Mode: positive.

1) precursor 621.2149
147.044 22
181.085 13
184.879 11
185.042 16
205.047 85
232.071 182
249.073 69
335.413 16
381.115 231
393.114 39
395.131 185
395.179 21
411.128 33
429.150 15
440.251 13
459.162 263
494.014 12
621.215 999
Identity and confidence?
Likely formula C28H38O14 ([M+Na]+, ion C28H38NaO14+). Likely class: Lignan glycosides. Eluted at 4.1 min.
Ranked candidates for C28H38O14 [M+Na]+: COc1cc(C=CCO)cc(OC)c1OC(CO)C(O)c1cc(OC)c(OC2OC(CO)C(O)C(O)C2O)c(OC)c1, p=44%; COc1cc(C(O)C(COC2OC(CO)C(O)C(O)C2O)Oc2c(OC)cc(CC=CO)cc2OC)cc(OC)c1O, p=4%; COc1cc(OC(CO)C(O)c2cc(OC)c(OC3OC(CO)C(O)C(O)C3O)c(OC)c2)c(OC)cc1C=CCO, p=4%; none of these, p=48%
Peak assignments: 147.044: C9H7O2+; 181.085: C8H14NaO3+; 185.042: C6H10NaO5+; 232.071: C11H13NaO4+•; 249.073: C11H14NaO5+; 411.128: C17H24NaO10+; 459.162: C22H28NaO9+; 621.215: C28H38NaO14+ precursor

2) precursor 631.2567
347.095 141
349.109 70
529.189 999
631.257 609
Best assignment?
Likely formula C27H44O15 ([M+Na]+, ion C27H44NaO15+). Likely class: Prenol lipids. Eluted at 4.2 min.
Peak assignments: 529.189: C22H34NaO13+; 631.257: C27H44NaO15+ precursor

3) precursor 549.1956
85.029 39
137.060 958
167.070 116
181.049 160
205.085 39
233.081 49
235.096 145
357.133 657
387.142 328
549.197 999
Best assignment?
Ion formula C27H33O12+; adduct and structure open. Likely class: Lignan glycosides. Eluted at 4.1 min.
Peak assignments: 85.029: C4H5O2+; 137.060: C8H9O2+; 167.070: C9H11O3+; 181.049: C9H9O4+; 549.197: C27H33O12+ precursor

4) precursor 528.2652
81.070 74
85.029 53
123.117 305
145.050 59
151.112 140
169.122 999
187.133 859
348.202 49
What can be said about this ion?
Likely formula C22H38O13 ([M+NH4]+, ion C22H42NO13+). Eluted at 4.0 min.
Peak assignments: 81.070: C6H9+; 85.029: C4H5O2+; 123.117: C9H15+; 145.050: C6H9O4+; 151.112: C10H15O+; 169.122: C10H17O2+; 187.133: C10H19O3+; 348.202: C16H30NO7+

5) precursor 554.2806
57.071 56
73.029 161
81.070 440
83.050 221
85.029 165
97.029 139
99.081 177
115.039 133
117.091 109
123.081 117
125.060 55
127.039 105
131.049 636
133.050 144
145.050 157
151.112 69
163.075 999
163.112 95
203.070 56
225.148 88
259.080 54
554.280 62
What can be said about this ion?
Likely formula C24H40O13 ([M+NH4]+, ion C24H44NO13+). Eluted at 4.2 min.
Peak assignments: 57.071: C4H9+; 73.029: C3H5O2+; 81.070: C6H9+; 83.050: C5H7O+; 85.029: C4H5O2+; 97.029: C5H5O2+; 99.081: C6H11O+; 115.039: C5H7O3+; 117.091: C6H13O2+; 123.081: C8H11O+; 125.060: C7H9O2+; 127.039: C6H7O3+; 131.049: C9H7O+; 133.050: C5H9O4+; 145.050: C6H9O4+; 151.112: C10H15O+; 163.075: C10H11O2+; 163.112: C11H15O+; 554.280: C24H44NO13+ precursor

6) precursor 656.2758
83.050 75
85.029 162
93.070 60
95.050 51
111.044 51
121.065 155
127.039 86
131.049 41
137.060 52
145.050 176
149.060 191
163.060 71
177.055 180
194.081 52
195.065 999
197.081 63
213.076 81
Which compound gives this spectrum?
Likely formula C27H42O17 ([M+NH4]+, ion C27H46NO17+). Likely class: Organooxygen compounds. Eluted at 4.1 min.
Peak assignments: 83.050: C5H7O+; 85.029: C4H5O2+; 93.070: C7H9+; 95.050: C6H7O+; 111.044: C6H7O2+; 121.065: C8H9O+; 127.039: C6H7O3+; 131.049: C9H7O+; 137.060: C8H9O2+; 145.050: C6H9O4+; 149.060: C9H9O2+; 163.060: C6H11O5+; 177.055: C10H9O3+; 194.081: C10H12NO3+; 195.065: C10H11O4+; 197.081: C10H13O4+; 213.076: C10H13O5+

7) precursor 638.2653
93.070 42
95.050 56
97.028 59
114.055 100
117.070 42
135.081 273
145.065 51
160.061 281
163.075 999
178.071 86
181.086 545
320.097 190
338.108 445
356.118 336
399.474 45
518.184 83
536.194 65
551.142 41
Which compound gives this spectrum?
Ion formula C27H44NO16+; adduct and structure open. Eluted at 4.0 min.
Peak assignments: 93.070: C7H9+; 95.050: C6H7O+; 97.028: C5H5O2+; 114.055: C5H8NO2+; 117.070: C9H9+; 135.081: C9H11O+; 145.065: C10H9O+; 160.061: C6H10NO4+; 163.075: C10H11O2+; 178.071: C6H12NO5+; 181.086: C10H13O3+

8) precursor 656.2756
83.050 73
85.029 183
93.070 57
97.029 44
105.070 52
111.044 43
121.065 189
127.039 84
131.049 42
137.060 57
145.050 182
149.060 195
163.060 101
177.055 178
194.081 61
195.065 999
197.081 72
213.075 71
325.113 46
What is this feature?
Likely formula C27H42O17 ([M+NH4]+, ion C27H46NO17+). Likely class: Organooxygen compounds. Eluted at 4.2 min.
Peak assignments: 83.050: C5H7O+; 85.029: C4H5O2+; 93.070: C7H9+; 97.029: C5H5O2+; 105.070: C8H9+; 111.044: C6H7O2+; 121.065: C8H9O+; 127.039: C6H7O3+; 131.049: C9H7O+; 137.060: C8H9O2+; 145.050: C6H9O4+; 149.060: C9H9O2+; 163.060: C6H11O5+; 177.055: C10H9O3+; 194.081: C10H12NO3+; 195.065: C10H11O4+; 197.081: C10H13O4+; 325.113: C12H21O10+

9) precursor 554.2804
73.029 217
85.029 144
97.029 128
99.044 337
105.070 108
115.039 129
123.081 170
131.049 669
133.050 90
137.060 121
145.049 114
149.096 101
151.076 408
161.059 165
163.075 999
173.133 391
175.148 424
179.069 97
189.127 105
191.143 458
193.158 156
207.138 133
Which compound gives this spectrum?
Likely formula C24H40O13 ([M+NH4]+, ion C24H44NO13+). Eluted at 4.0 min.
Peak assignments: 73.029: C3H5O2+; 85.029: C4H5O2+; 97.029: C5H5O2+; 99.044: C5H7O2+; 105.070: C8H9+; 115.039: C5H7O3+; 123.081: C8H11O+; 131.049: C9H7O+; 133.050: C5H9O4+; 137.060: C8H9O2+; 145.049: C6H9O4+; 149.096: C10H13O+; 151.076: C9H11O2+; 161.059: C10H9O2+; 163.075: C10H11O2+; 173.133: C13H17+; 175.148: C13H19+; 191.143: C13H19O+; 207.138: C13H19O2+

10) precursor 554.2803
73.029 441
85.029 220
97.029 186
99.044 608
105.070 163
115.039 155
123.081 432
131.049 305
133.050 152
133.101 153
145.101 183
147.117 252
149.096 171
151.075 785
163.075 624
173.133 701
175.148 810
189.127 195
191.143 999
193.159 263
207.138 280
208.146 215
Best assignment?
Likely formula C24H40O13 ([M+NH4]+, ion C24H44NO13+). Eluted at 4.0 min.
Peak assignments: 73.029: C3H5O2+; 85.029: C4H5O2+; 97.029: C5H5O2+; 99.044: C5H7O2+; 105.070: C8H9+; 115.039: C5H7O3+; 123.081: C8H11O+; 131.049: C9H7O+; 133.050: C5H9O4+; 133.101: C10H13+; 145.101: C11H13+; 147.117: C11H15+; 149.096: C10H13O+; 151.075: C9H11O2+; 163.075: C10H11O2+; 173.133: C13H17+; 175.148: C13H19+; 189.127: C13H17O+; 191.143: C13H19O+; 193.159: C13H21O+; 207.138: C13H19O2+; 208.146: C13H20O2+•

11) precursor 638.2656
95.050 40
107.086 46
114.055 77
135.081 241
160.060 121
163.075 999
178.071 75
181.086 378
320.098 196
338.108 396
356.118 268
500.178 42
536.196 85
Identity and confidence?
Ion formula C27H44NO16+; adduct and structure open. Likely class: Prenol lipids. Eluted at 4.0 min.
Peak assignments: 95.050: C6H7O+; 107.086: C8H11+; 114.055: C5H8NO2+; 135.081: C9H11O+; 160.060: C6H10NO4+; 163.075: C10H11O2+; 178.071: C6H12NO5+; 181.086: C10H13O3+; 320.098: C12H18NO9+

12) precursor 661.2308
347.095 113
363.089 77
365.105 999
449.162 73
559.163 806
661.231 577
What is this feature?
Likely formula C27H42O17 ([M+Na]+, ion C27H42NaO17+). Likely class: Organooxygen compounds. Eluted at 4.2 min.
Ranked candidates for C27H42O17 [M+Na]+: Kanokoside C, CC(C)CC(=O)OC1OC=C(COC2OC(COC3OC(CO)C(O)C(O)C3O)C(O)C(O)C2O)C2C3OC3C(O)(CO)C12, p=14%; CC(C)CC(=O)OC1OC=C(COC2OC(CO)C(OC3OC(CO)C(O)C(O)C3O)C(O)C2O)C2C3OC3C(O)(CO)C12 (in silico), p=5%; none of these, p=81%
Peak assignments: 365.105: C12H22NaO11+; 559.163: C22H32NaO15+; 661.231: C27H42NaO17+ precursor

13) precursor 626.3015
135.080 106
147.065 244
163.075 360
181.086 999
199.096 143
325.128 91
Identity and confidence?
Likely formula C27H44O15 ([M+NH4]+, ion C27H48NO15+). Eluted at 4.3 min.
Ranked candidates for C27H44O15 [M+NH4]+: CC(C)CC(=O)OC1OC=C(COC2OC(COC3OC(CO)C(O)C(O)C3O)CC(O)C2O)C2CC(O)C(CO)C12 (in silico), p=13%; none of these, p=87%
Peak assignments: 135.080: C9H11O+; 147.065: C6H11O4+; 163.075: C10H11O2+; 181.086: C10H13O3+; 199.096: C10H15O4+; 325.128: C16H21O7+

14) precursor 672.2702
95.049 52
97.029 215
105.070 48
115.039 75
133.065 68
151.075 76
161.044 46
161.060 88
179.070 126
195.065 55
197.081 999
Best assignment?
Likely formula C27H42O18 ([M+NH4]+, ion C27H46NO18+). Likely class: Prenol lipids. Eluted at 4.2 min.
Peak assignments: 95.049: C6H7O+; 97.029: C5H5O2+; 105.070: C8H9+; 115.039: C5H7O3+; 133.065: C9H9O+; 151.075: C9H11O2+; 161.044: C6H9O5+; 161.060: C10H9O2+; 179.070: C10H11O3+; 195.065: C10H11O4+; 197.081: C10H13O4+

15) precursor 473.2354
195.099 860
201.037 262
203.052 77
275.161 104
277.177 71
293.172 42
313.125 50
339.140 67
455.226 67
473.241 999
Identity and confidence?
Unassigned. Eluted at 4.2 min.

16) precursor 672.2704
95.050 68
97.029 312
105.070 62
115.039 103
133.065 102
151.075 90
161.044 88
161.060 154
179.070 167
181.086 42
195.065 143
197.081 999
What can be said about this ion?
Likely formula C27H42O18 ([M+NH4]+, ion C27H46NO18+). Likely class: Prenol lipids. Eluted at 4.2 min.
Peak assignments: 95.050: C6H7O+; 97.029: C5H5O2+; 105.070: C8H9+; 115.039: C5H7O3+; 133.065: C9H9O+; 161.044: C6H9O5+; 161.060: C10H9O2+; 181.086: C10H13O3+; 195.065: C10H11O4+; 197.081: C10H13O4+

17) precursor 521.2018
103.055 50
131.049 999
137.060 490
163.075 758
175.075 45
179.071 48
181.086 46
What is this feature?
Ion formula C26H33O11+; adduct and structure open. Eluted at 4.1 min.
Peak assignments: 103.055: C8H7+; 131.049: C9H7O+; 137.060: C8H9O2+; 163.075: C10H11O2+; 175.075: C11H11O2+; 179.071: C10H11O3+; 181.086: C10H13O3+

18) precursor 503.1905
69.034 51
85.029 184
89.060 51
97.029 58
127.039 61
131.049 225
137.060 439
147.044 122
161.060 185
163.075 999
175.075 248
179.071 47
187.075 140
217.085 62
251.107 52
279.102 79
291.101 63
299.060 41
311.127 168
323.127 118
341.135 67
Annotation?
Ion formula C26H31O10+; adduct and structure open. Eluted at 4.1 min.
Peak assignments: 69.034: C4H5O+; 85.029: C4H5O2+; 89.060: C4H9O2+; 97.029: C5H5O2+; 127.039: C6H7O3+; 131.049: C9H7O+; 137.060: C8H9O2+; 147.044: C9H7O2+; 161.060: C10H9O2+; 163.075: C10H11O2+; 175.075: C11H11O2+; 179.071: C10H11O3+; 187.075: C12H11O2+; 251.107: C17H15O2+; 279.102: C18H15O3+; 291.101: C19H15O3+

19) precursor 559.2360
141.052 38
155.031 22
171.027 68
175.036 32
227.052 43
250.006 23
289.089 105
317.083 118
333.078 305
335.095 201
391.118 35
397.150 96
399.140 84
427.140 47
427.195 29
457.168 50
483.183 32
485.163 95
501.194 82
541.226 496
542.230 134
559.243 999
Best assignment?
Likely formula C24H40O13 ([M+Na]+, ion C24H40NaO13+). This ion alone may not settle the call. Eluted at 4.0 min.
Peak assignments: 141.052: C5H10NaO3+; 155.031: C5H8NaO4+; 171.027: C5H8NaO5+; 175.036: C8H8NaO3+; 335.095: C11H20NaO10+; 397.150: C17H26NaO9+; 427.195: C19H32NaO9+; 457.168: C19H30NaO11+; 485.163: C20H30NaO12+ (C4H10O lost); 501.194: C21H34NaO12+ (C3H6O lost); 541.226: C24H38NaO12+ (H2O lost); 559.243: C24H40NaO13+ precursor

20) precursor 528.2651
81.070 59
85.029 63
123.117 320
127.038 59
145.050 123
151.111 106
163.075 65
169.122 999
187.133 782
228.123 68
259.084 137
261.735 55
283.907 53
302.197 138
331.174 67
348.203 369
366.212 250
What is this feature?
Ion formula C22H42NO13+; adduct and structure open. Eluted at 4.1 min.
Peak assignments: 81.070: C6H9+; 85.029: C4H5O2+; 123.117: C9H15+; 145.050: C6H9O4+; 151.111: C10H15O+; 163.075: C10H11O2+; 169.122: C10H17O2+; 187.133: C10H19O3+; 302.197: C15H28NO5+; 348.203: C16H30NO7+

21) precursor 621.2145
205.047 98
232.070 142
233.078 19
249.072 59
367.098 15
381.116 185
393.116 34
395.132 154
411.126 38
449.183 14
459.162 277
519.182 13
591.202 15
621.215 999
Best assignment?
Likely formula C28H38O14 ([M+Na]+, ion C28H38NaO14+). Likely class: Lignan glycosides. Eluted at 4.0 min.
Ranked candidates for C28H38O14 [M+Na]+: COc1cc(C=CCO)cc(OC)c1OC(CO)C(O)c1cc(OC)c(OC2OC(CO)C(O)C(O)C2O)c(OC)c1, p=44%; COc1cc(C(O)C(COC2OC(CO)C(O)C(O)C2O)Oc2c(OC)cc(CC=CO)cc2OC)cc(OC)c1O, p=4%; COc1cc(OC(CO)C(O)c2cc(OC)c(OC3OC(CO)C(O)C(O)C3O)c(OC)c2)c(OC)cc1C=CCO, p=4%; none of these, p=48%
Peak assignments: 205.047: C9H10NaO4+; 381.116: C16H22NaO9+; 393.116: C17H22NaO9+; 395.132: C17H24NaO9+; 411.126: C17H24NaO10+; 449.183: C23H29O9+; 459.162: C22H28NaO9+; 621.215: C28H38NaO14+ precursor

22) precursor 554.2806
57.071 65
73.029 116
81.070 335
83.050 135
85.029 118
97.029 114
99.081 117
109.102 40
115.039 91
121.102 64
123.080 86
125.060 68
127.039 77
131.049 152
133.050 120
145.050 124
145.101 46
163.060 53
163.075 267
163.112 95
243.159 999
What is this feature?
Likely formula C24H40O13 ([M+NH4]+, ion C24H44NO13+). Eluted at 4.1 min.
Peak assignments: 57.071: C4H9+; 73.029: C3H5O2+; 81.070: C6H9+; 83.050: C5H7O+; 85.029: C4H5O2+; 97.029: C5H5O2+; 99.081: C6H11O+; 109.102: C8H13+; 115.039: C5H7O3+; 121.102: C9H13+; 123.080: C8H11O+; 125.060: C7H9O2+; 127.039: C6H7O3+; 131.049: C9H7O+; 133.050: C5H9O4+; 145.050: C6H9O4+; 145.101: C11H13+; 163.060: C6H11O5+; 163.075: C10H11O2+; 163.112: C11H15O+; 243.159: C13H23O4+

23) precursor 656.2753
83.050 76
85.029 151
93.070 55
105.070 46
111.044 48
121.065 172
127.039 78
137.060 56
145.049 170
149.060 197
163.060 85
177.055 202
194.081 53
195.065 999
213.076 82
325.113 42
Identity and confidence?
Likely formula C27H42O17 ([M+NH4]+, ion C27H46NO17+). Eluted at 4.2 min.
Peak assignments: 83.050: C5H7O+; 85.029: C4H5O2+; 93.070: C7H9+; 105.070: C8H9+; 111.044: C6H7O2+; 121.065: C8H9O+; 127.039: C6H7O3+; 137.060: C8H9O2+; 145.049: C6H9O4+; 149.060: C9H9O2+; 163.060: C6H11O5+; 177.055: C10H9O3+; 194.081: C10H12NO3+; 195.065: C10H11O4+; 325.113: C12H21O10+

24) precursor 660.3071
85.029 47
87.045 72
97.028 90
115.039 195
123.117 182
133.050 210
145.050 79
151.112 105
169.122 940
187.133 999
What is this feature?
Likely formula C27H46O17 ([M+NH4]+, ion C27H50NO17+). Eluted at 4.0 min.
Peak assignments: 85.029: C4H5O2+; 87.045: C4H7O2+; 97.028: C5H5O2+; 115.039: C5H7O3+; 123.117: C9H15+; 133.050: C5H9O4+; 145.050: C6H9O4+; 151.112: C10H15O+; 169.122: C10H17O2+; 187.133: C10H19O3+

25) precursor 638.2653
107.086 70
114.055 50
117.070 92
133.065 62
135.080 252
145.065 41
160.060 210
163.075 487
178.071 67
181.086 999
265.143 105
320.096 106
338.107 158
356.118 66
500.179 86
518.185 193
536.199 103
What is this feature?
Ion formula C27H44NO16+; adduct and structure open. Likely class: Prenol lipids. Eluted at 4.1 min.
Peak assignments: 107.086: C8H11+; 114.055: C5H8NO2+; 117.070: C9H9+; 133.065: C9H9O+; 135.080: C9H11O+; 145.065: C10H9O+; 163.075: C10H11O2+; 178.071: C6H12NO5+; 181.086: C10H13O3+; 265.143: C15H21O4+; 536.199: C22H34NO14+

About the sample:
Species: Valeriana officinalis
Instrument: Orbitrap Fusion
Setting: botanical garden, adult live plants
Material: leaf
Project: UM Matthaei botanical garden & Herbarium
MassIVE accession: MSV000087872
